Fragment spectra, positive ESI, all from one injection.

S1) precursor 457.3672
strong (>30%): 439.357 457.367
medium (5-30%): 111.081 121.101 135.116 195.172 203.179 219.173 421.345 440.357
The ion is C30H49O3+. (p = 1.00). Eluted at 346 s.
Peaks: 457.367 C30H49O3+ (precursor); 439.357 C30H47O2+ (loss of H2O); 421.345 C30H45O+ (loss of 2 H2O); 219.173 C15H23O+; 203.179 C15H23+; 135.116 C10H15+; 121.101 C9H13+; 111.081 C7H11O+

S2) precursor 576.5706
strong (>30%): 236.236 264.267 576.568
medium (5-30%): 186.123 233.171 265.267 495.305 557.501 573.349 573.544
Level 3: Cer 38:1;O2 | C38H75NO3 | [M+H-H2O]+. Eluted at 559 s.
Peaks: 576.568 C38H74NO2+ (precursor); 264.267 C18H34N+; 236.236 C16H30N+

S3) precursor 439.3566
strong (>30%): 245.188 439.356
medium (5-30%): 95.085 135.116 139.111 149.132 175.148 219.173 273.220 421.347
The ion is C30H47O2+. (p = 1.00). Eluted at 403 s.
Peaks: 439.356 C30H47O2+ (precursor); 421.347 C30H45O+ (loss of H2O); 273.220 C19H29O+ (loss of C11H18O); 245.188 C17H25O+ (loss of C13H22O); 219.173 C15H23O+; 175.148 C13H19+; 149.132 C11H17+; 139.111 C9H15O+; 135.116 C10H15+; 95.085 C7H11+

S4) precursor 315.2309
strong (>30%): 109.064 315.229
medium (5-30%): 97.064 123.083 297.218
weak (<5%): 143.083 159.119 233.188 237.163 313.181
The ion is C21H31O2+. Likely class: Steroids and steroid derivatives. (p = 1.00). Eluted at 331 s.
Candidates for C21H30O2 [M+H]+, with the chance of each: 0.12 progesterone, CC(=O)C1CCC2C3CCC4=CC(=O)CCC4(C)C3CCC12C; 0.06 CC1C=CC2C3CCC4=CC(=O)CCC4(C)C3CCC2(C)C1O; 0.05 CCC12CCC3C(CCC4=CC(=O)CCC43C)C1C=CCC2O; 0.04 C=COC1CCC2C3CCC4=CC(=O)CCC4(C)C3CCC12C; 0.73 not listed
Peaks: 315.229 C21H31O2+ (precursor); 237.163 C18H21+ (loss of C3H10O2); 233.188 C16H25O+ (loss of C5H6O); 109.064 C7H9O+; 97.064 C6H9O+

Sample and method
Source: Homo sapiens
Mass spectrometer: maXis
Study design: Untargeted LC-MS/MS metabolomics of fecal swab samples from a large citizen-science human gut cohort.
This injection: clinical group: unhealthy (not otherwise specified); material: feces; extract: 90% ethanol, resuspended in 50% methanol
Dataset: AmericanGut3K dataset
Tags: Fecal
Repository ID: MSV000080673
